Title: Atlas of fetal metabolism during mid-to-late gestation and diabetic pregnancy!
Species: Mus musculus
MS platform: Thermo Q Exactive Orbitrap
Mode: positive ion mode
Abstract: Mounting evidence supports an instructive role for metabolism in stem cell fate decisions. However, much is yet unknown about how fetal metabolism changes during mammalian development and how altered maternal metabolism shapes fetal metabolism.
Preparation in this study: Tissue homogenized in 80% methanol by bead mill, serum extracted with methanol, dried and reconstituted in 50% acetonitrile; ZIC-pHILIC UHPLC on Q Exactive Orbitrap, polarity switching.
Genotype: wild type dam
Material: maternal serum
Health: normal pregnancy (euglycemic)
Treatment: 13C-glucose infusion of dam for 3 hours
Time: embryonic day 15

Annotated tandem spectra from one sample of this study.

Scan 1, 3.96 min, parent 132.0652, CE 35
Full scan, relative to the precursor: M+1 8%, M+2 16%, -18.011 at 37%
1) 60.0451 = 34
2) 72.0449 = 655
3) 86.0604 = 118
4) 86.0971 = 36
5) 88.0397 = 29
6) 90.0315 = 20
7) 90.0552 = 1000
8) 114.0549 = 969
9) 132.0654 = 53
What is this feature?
Ion C5H10NO3+, likely [M+H]+ of C5H9NO3; structure open. Class: Carboxylic acids and derivatives. Estimated probability 1.00.
Peak formulas, by exact mass: 72.0449: C3H6NO+ (C2H4O2 lost); 86.0604: C4H8NO+ (CH2O2 lost); 90.0552: C3H8NO2+ (C2H2O lost); 114.0549: C5H8NO2+ (H2O lost); 132.0654: C5H10NO3+ precursor
Ranked candidates for C5H9NO3 [M+H]+: N-Acetyl-beta-alanine, CC(=O)NCCC(=O)O 43%; N-acetylalanine, CC(=O)NC(C)C(=O)O 14%; none of these 43%

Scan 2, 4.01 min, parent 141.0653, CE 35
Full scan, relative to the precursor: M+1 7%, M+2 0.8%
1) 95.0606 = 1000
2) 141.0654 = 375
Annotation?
Ion C6H9N2O2+, likely [M+H]+ of C6H8N2O2; structure open. Estimated probability 0.99.
Peak formulas, by exact mass: 95.0606: C5H7N2+ (CH2O2 lost); 141.0654: C6H9N2O2+ precursor
Ranked candidates for C6H8N2O2 [M+H]+: Methylimidazoleacetic acid, Cn1cnc(CC(=O)O)c1 26%; none of these 74%

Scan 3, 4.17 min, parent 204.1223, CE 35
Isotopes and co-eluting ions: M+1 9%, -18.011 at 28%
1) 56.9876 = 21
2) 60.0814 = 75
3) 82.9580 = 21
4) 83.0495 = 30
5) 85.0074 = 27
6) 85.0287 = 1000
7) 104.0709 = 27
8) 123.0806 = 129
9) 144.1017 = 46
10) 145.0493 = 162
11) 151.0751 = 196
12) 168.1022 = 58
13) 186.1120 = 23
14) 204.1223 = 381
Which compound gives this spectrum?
Ion formula C9H18NO4+; adduct and structure open. Estimated probability 1.00.
Peak formulas, by exact mass: 60.0814: C3H10N+ (C6H8O4 lost); 85.0287: C4H5O2+ (C5H13NO2 lost); 123.0806: C8H11O+ (CH7NO3 lost); 144.1017: C7H14NO2+ (C2H4O2 lost); 145.0493: C6H9O4+ (C3H9N lost); 151.0751: C9H11O2+ (2 H2O + NH3 lost); 168.1022: C9H14NO2+ (2 H2O lost); 204.1223: C9H18NO4+ precursor

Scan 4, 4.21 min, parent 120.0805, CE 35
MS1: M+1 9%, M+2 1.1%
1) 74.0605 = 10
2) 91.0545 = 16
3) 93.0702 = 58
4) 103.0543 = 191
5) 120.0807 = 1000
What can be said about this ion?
Ion formula C8H10N+; adduct and structure open. Possibly formed in the source. Estimated probability 1.00.
Peak formulas, by exact mass: 91.0545: C7H7+ (CH3N lost); 93.0702: C7H9+ (HCN lost); 103.0543: C8H7+ (NH3 lost); 120.0807: C8H10N+ precursor

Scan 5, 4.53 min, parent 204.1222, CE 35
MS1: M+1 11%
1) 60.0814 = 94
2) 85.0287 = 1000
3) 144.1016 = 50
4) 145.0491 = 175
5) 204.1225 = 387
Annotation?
Ion formula C9H18NO4+; adduct and structure open. Estimated probability 1.00.
Peak formulas, by exact mass: 60.0814: C3H10N+ (C6H8O4 lost); 85.0287: C4H5O2+ (C5H13NO2 lost); 144.1016: C7H14NO2+ (C2H4O2 lost); 145.0491: C6H9O4+ (C3H9N lost); 204.1225: C9H18NO4+ precursor

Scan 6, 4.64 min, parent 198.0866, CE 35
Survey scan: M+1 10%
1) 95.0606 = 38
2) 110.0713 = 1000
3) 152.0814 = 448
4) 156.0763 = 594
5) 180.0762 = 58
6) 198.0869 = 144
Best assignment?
C8H11N3O3, seen as [M+H]+. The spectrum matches N-Acetylhistidine, CC(=O)NC(Cc1cnc[nH]1)C(=O)O (MSI level 2). Isomers are not excluded.
Peak formulas, by exact mass: 95.0606: C5H7N2+ (C3H5NO3 lost); 110.0713: C5H8N3+ histidine immonium; 152.0814: C7H10N3O+ (CH2O2 lost); 156.0763: C6H10N3O2+ (C2H2O lost); 180.0762: C8H10N3O2+ (H2O lost); 198.0869: C8H12N3O3+ precursor

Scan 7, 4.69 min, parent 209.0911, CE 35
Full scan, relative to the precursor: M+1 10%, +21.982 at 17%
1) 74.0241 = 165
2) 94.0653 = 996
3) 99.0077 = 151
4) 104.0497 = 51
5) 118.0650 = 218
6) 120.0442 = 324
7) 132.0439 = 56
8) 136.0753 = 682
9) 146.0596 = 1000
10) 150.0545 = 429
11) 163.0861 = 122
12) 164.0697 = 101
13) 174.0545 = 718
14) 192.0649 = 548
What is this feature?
C10H12N2O3, seen as [M+H]+. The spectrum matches Kynurenine, C(C(=O)c1ccccc1N)C(N)C(=O)O (MSI level 2). Stereochemistry is not determined.
Peak formulas, by exact mass: 74.0241: C2H4NO2+ (C8H9NO lost); 94.0653: C6H8N+ from *c1ccccc1N; 99.0077: C4H3O3+ (C6H10N2 lost); 104.0497: C7H6N+ (C3H7NO3 lost); 118.0650: C8H8N+ (C2H5NO3 lost); 120.0442: C7H6NO+ from *C(=O)c1ccccc1N; 132.0439: C8H6NO+ (C2H7NO2 lost); 136.0753: C8H10NO+ from *CC(=O)c1ccccc1N; 146.0596: C9H8NO+ (CH5NO2 lost); 150.0545: C8H8NO2+ (C2H5NO lost); 163.0861: C9H11N2O+ (CH2O2 lost); 164.0697: C9H10NO2+ (CH3NO lost); 174.0545: C10H8NO2+ (H2O + NH3 lost); 192.0649: C10H10NO3+ (NH3 lost)

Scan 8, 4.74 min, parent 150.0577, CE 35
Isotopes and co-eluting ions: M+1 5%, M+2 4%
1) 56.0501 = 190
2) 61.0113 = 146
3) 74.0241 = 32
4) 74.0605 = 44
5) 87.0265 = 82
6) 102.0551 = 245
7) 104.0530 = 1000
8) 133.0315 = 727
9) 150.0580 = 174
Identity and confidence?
Putatively Methionine (C5H11NO2S, [M+H]+): CSCCC(N)C(=O)O.
Peak formulas, by exact mass: 56.0501: C3H6N+ (C2H6O2S lost); 61.0113: C2H5S+ (C3H7NO2 lost); 74.0241: C2H4NO2+ (C3H8S lost); 74.0605: C3H8NO+ (C2H4OS lost); 87.0265: C4H7S+ (CH5NO2 lost); 102.0551: C4H8NO2+ (CH4S lost); 104.0530: C4H10NS+ (CH2O2 lost); 133.0315: C5H9O2S+ (NH3 lost); 150.0580: C5H12NO2S+ precursor

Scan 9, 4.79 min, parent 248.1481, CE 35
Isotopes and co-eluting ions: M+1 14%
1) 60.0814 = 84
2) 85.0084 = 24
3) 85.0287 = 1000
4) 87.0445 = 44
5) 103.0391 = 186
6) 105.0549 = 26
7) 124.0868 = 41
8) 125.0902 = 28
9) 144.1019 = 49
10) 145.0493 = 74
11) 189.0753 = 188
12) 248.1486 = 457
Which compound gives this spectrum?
C11H21NO5, seen as [M+H]+: CAR 4:0;O. Only the carbons, unsaturation and extra oxygens of the chain are known.
Peak formulas, by exact mass: 60.0814: C3H10N+ (C8H12O5 lost); 85.0287: C4H5O2+ (C7H17NO3 lost); 103.0391: C4H7O3+ (C7H15NO2 lost); 144.1019: C7H14NO2+ (C4H8O3 lost); 189.0753: C8H13O5+ (C3H9N lost); 248.1486: C11H22NO5+ precursor

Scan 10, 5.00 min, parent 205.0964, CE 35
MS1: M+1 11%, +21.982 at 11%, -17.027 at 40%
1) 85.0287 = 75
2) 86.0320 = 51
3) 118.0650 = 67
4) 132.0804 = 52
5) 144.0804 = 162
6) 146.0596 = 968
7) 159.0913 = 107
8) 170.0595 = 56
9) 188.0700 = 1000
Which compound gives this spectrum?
Neutral formula C11H12N2O2 ([M+H]+); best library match Tryptophan, SMILES C(c1c[nH]c2ccccc12)C(N)C(=O)O. The isomer O=C(O)CNCc1c[nH]c2ccccc12 fits about as well.
Peak formulas, by exact mass: 118.0650: C8H8N+ (C3H5NO2 lost); 132.0804: C9H10N+ (C2H3NO2 lost); 144.0804: C10H10N+ (CH3NO2 lost); 146.0596: C9H8NO+ (C2H5NO lost); 159.0913: C10H11N2+ (CH2O2 lost); 170.0595: C11H8NO+ (H2O + NH3 lost); 188.0700: C11H10NO2+ (NH3 lost)

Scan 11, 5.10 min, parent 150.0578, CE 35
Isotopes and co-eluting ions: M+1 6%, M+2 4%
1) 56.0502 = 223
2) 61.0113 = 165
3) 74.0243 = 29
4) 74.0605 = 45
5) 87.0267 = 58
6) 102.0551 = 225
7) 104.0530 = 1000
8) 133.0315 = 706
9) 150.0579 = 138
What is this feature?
C5H11NO2S, seen as [M+H]+. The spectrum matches Methionine, CSCCC(N)C(=O)O (MSI level 2). Regioisomers cannot be ruled out by MS2.
Peak formulas, by exact mass: 56.0502: C3H6N+ (C2H6O2S lost); 61.0113: C2H5S+ (C3H7NO2 lost); 74.0243: C2H4NO2+ (C3H8S lost); 74.0605: C3H8NO+ (C2H4OS lost); 87.0267: C4H7S+ (CH5NO2 lost); 102.0551: C4H8NO2+ (CH4S lost); 104.0530: C4H10NS+ (CH2O2 lost); 133.0315: C5H9O2S+ (NH3 lost); 150.0579: C5H12NO2S+ precursor

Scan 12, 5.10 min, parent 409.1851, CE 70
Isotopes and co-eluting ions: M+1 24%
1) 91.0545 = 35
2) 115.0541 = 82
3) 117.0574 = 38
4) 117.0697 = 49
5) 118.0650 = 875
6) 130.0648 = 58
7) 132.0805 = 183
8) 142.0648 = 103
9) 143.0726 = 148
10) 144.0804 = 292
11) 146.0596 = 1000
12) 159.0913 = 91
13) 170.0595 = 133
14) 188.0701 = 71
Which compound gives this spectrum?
Ion formula C22H25N4O4+; adduct and structure open. Estimated probability 0.94.
Peak formulas, by exact mass: 115.0541: C9H7+; 117.0697: C9H9+; 118.0650: C8H8N+; 130.0648: C9H8N+; 132.0805: C9H10N+; 142.0648: C10H8N+; 143.0726: C10H9N+•; 144.0804: C10H10N+; 146.0596: C9H8NO+; 159.0913: C10H11N2+; 170.0595: C11H8NO+; 188.0701: C11H10NO2+
Ranked candidates for C11H12N2O2 [2M+H]+: Tryptophan, NC(Cc1c[nH]c2ccccc12)C(=O)O 30%; none of these 70%

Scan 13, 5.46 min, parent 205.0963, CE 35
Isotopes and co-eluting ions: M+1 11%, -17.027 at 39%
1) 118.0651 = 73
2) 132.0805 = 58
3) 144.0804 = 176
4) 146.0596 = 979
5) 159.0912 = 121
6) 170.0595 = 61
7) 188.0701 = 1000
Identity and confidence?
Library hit: Tryptophan; C11H12N2O2; [M+H]+; NC(Cc1c[nH]c2ccccc12)C(=O)O. The isomer O=C(O)CNCc1c[nH]c2ccccc12 fits about as well.
Peak formulas, by exact mass: 118.0651: C8H8N+ (C3H5NO2 lost); 132.0805: C9H10N+ (C2H3NO2 lost); 144.0804: C10H10N+ (CH3NO2 lost); 146.0596: C9H8NO+ (C2H5NO lost); 159.0912: C10H11N2+ (CH2O2 lost); 170.0595: C11H8NO+ (H2O + NH3 lost); 188.0701: C11H10NO2+ (NH3 lost)

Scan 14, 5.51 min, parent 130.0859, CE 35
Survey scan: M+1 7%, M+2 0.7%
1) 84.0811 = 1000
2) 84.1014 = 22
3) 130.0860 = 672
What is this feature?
Ion formula C6H12NO2+; adduct and structure open. Estimated probability 1.00.
Peak formulas, by exact mass: 84.0811: C5H10N+ (CH2O2 lost); 130.0860: C6H12NO2+ precursor

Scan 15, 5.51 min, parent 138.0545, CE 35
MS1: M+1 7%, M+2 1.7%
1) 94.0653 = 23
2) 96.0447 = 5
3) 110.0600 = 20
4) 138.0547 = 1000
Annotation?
Ion formula C7H8NO2+; adduct and structure open. Estimated probability 1.00.
Peak formulas, by exact mass: 94.0653: C6H8N+ (CO2 lost); 96.0447: C5H6NO+ (C2H2O lost); 110.0600: C6H8NO+ (CO lost); 138.0547: C7H8NO2+ precursor

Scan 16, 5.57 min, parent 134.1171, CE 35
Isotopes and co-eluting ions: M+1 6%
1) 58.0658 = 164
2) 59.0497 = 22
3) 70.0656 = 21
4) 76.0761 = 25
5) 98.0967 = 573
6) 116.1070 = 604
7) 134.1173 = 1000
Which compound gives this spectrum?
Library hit: Diisopropanolamine; C6H15NO2; [M+H]+; CC(O)CNCC(C)O. The spectrum does not separate it from CC(CO)NCCCO.
Peak formulas, by exact mass: 58.0658: C3H8N+ (C3H8O2 lost); 59.0497: C3H7O+ (C3H9NO lost); 70.0656: C4H8N+ (C2H8O2 lost); 98.0967: C6H12N+ (2 H2O lost); 116.1070: C6H14NO+ (H2O lost); 134.1173: C6H16NO2+ precursor

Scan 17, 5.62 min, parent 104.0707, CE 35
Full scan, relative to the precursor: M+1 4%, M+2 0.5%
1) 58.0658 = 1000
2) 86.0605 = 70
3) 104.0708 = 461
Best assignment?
Ion C4H10NO2+, likely [M+H]+ of C4H9NO2; structure open. Estimated probability 0.97.
Peak formulas, by exact mass: 58.0658: C3H8N+ (CH2O2 lost); 86.0605: C4H8NO+ (H2O lost); 104.0708: C4H10NO2+ precursor
Ranked candidates for C4H9NO2 [M+H]+: 2-aminobutyric acid, CCC(N)C(=O)O 8%; 3-aminoisobutanoic acid, CC(CN)C(=O)O 5%; N-Methyl-alanine, CNC(C)C(=O)O 4%; none of these 83%

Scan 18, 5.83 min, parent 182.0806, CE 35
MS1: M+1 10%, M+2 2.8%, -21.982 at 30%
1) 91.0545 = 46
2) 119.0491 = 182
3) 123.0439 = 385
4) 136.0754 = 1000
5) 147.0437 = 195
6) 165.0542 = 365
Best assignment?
[M+H]+ of Tyrosine (C9H11NO3); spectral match. c1cc(O)ccc1CC(N)C(=O)O.
Peak formulas, by exact mass: 91.0545: C7H7+ (C2H5NO3 lost); 119.0491: C8H7O+ (CH5NO2 lost); 123.0439: C7H7O2+ (C2H5NO lost); 136.0754: C8H10NO+ (CH2O2 lost); 147.0437: C9H7O2+ (H2O + NH3 lost); 165.0542: C9H9O3+ (NH3 lost)

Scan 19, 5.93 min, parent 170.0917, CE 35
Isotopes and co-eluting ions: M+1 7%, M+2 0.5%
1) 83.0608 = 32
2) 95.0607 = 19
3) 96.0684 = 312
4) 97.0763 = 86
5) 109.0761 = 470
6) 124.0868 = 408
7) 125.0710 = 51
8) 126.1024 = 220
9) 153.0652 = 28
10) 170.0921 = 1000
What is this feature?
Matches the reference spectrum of 3-methylhistidine. Formula C7H11N3O2, ion [M+H]+, structure Cn1cncc1CC(N)C(=O)O. Could also be 1-Methyl-L-histidine (Cn1cnc(CC(N)C(=O)O)c1).
Peak formulas, by exact mass: 83.0608: C4H7N2+ (C3H5NO2 lost); 95.0607: C5H7N2+ (C2H5NO2 lost); 97.0763: C5H9N2+ (C2H3NO2 lost); 109.0761: C6H9N2+ (CH3NO2 lost); 124.0868: C6H10N3+ (CH2O2 lost); 125.0710: C6H9N2O+ (CH3NO lost); 126.1024: C6H12N3+ (CO2 lost); 153.0652: C7H9N2O2+ (NH3 lost); 170.0921: C7H12N3O2+ precursor

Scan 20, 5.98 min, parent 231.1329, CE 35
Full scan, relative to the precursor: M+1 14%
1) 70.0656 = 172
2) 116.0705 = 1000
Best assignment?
Ion formula C10H19N2O4+; adduct and structure open. Estimated probability 1.00.
Peak formulas, by exact mass: 70.0656: C4H8N+ (C6H11NO4 lost); 116.0705: C5H10NO2+ (C5H9NO2 lost)
